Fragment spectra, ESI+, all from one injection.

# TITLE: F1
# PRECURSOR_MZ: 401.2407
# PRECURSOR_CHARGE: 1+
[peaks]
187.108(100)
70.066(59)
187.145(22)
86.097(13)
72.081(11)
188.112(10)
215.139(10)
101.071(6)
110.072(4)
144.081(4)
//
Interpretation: Ion C18H33N4O6+, likely [M+H]+ of C18H32N4O6; structure open. Class: Polypeptides. RT = 1.3 min.
Possible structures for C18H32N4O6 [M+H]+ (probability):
  CCC(C)C(NC(=O)C(N)C(C)O)C(=O)N1CCCC1C(=O)NC(C)C(=O)O (in silico) 0.08
  CC(C)CC(NC(=O)C(N)C(C)O)C(=O)N1CCCC1C(=O)NC(C)C(=O)O (in silico) 0.06
  something else 0.86
Annotated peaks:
  215.139 C10H19N2O3+ loss of C8H14N2O3
  187.145 C9H19N2O2+
  187.108 C8H15N2O3+
  110.072 C5H8N3+
  101.071 C4H9N2O+
  86.097 C5H12N+
  72.081 C4H10N+
  70.066 C4H8N+

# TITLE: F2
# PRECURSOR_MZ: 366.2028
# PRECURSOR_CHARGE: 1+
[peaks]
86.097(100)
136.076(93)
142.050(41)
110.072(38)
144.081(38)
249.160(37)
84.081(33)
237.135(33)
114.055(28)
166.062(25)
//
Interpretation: Ion C18H28N3O5+, likely [M+H]+ of C18H27N3O5; structure open. RT = 1.4 min.
Annotated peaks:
  249.160 C14H21N2O2+ loss of C4H7NO3
  166.062 C7H8N3O2+
  144.081 C10H10N+
  142.050 C6H8NO3+
  136.076 C8H10NO+
  114.055 C5H8NO2+
  110.072 C5H8N3+
  86.097 C5H12N+
  84.081 C5H10N+

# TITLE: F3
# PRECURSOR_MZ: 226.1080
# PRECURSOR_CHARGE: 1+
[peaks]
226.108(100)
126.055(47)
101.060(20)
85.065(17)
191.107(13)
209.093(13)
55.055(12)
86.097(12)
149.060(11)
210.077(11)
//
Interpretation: Ion C11H16NO4+, likely [M+H]+ of C11H15NO4; structure open. RT = 1.4 min.
Annotated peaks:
  226.108 precursor
  210.077 C10H12NO4+ loss of CH4
  149.060 C9H9O2+ loss of C2H7NO2
  126.055 C6H8NO2+ loss of C5H8O2
  101.060 C5H9O2+ loss of C6H7NO2
  86.097 C5H12N+ loss of C6H4O4
  85.065 C5H9O+ loss of C6H7NO3
  55.055 C4H7+ loss of C7H9NO4

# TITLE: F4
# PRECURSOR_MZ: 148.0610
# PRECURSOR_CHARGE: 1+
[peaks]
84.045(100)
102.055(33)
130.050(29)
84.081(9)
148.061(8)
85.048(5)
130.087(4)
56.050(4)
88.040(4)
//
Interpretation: Neutral formula C5H9NO4 ([M+H]+); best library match glutamic acid, SMILES NC(CCC(=O)O)C(=O)O. Belongs to Carboxylic acids and derivatives. RT = 1.4 min.
Annotated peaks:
  148.061 precursor
  130.050 C5H8NO3+ loss of H2O
  102.055 C4H8NO2+ loss of CH2O2
  84.045 C4H6NO+ loss of CH2O2 + H2O
  56.050 C3H6N+ loss of C2H4O4

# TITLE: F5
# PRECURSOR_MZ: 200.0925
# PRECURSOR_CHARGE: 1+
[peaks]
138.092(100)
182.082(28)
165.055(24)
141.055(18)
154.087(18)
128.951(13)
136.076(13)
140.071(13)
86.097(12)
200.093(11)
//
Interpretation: Tentative composition C9H14NO4+. RT = 1.5 min.
Annotated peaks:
  200.093 precursor
  182.082 C9H12NO3+ loss of H2O
  165.055 C9H9O3+ loss of H2O + NH3
  154.087 C8H12NO2+ loss of CH2O2
  141.055 C7H9O3+ loss of C2H5NO
  140.071 C7H10NO2+ loss of C2H4O2
  138.092 C8H12NO+ loss of CH2O3
  136.076 C8H10NO+ loss of CH2O2 + H2O
  86.097 C5H12N+ loss of C4H2O4

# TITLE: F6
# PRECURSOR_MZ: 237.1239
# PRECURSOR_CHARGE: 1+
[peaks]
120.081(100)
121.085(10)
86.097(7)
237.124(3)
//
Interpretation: Ion C12H17N2O3+, likely [M+H]+ of C12H16N2O3; structure open. Class: Carboxylic acids and derivatives. RT = 1.5 min.
Annotated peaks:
  237.124 precursor
  120.081 C8H10N+ loss of C4H7NO3
  86.097 C5H12N+ loss of C7H5NO3

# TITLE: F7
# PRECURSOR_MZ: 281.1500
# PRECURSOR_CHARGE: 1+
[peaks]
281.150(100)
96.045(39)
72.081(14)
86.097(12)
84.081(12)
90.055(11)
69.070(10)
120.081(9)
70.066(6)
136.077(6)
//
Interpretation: Composition C14H21N2O4+; not identified further. Class: Carboxylic acids and derivatives. RT = 1.5 min.
Annotated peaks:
  281.150 precursor
  136.077 C8H10NO+ loss of C6H11NO3
  120.081 C8H10N+ loss of C6H11NO4
  96.045 C5H6NO+ loss of C9H15NO3
  90.055 C3H8NO2+ loss of C11H13NO2
  86.097 C5H12N+ loss of C9H9NO4
  84.081 C5H10N+ loss of C9H11NO4
  72.081 C4H10N+
  70.066 C4H8N+
  69.070 C5H9+

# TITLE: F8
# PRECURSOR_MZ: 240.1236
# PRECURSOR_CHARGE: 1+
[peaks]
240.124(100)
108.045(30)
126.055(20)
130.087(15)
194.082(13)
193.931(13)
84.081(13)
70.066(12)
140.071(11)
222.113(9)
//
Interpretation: Ion C12H18NO4+, likely [M+H]+ of C12H17NO4; structure open. RT = 1.5 min.
Annotated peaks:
  240.124 precursor
  222.113 C12H16NO3+ loss of H2O
  194.082 C10H12NO3+ loss of C2H6O
  140.071 C7H10NO2+ loss of C5H8O2
  130.087 C6H12NO2+ loss of C6H6O2
  126.055 C6H8NO2+ loss of C6H10O2
  108.045 C6H6NO+ loss of C6H12O3
  84.081 C5H10N+ loss of C7H8O4
  70.066 C4H8N+ loss of C8H10O4

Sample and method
Organism: Homo sapiens
Instrument: Q Exactive
Study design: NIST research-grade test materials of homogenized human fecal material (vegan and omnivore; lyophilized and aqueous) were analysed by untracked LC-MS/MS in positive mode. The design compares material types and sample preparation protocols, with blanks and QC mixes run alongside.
Material: feces
Treatment: omnivore diet
Extract: methanol-water (1:1)
Method: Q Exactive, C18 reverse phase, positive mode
Material form: lyophilized
Title: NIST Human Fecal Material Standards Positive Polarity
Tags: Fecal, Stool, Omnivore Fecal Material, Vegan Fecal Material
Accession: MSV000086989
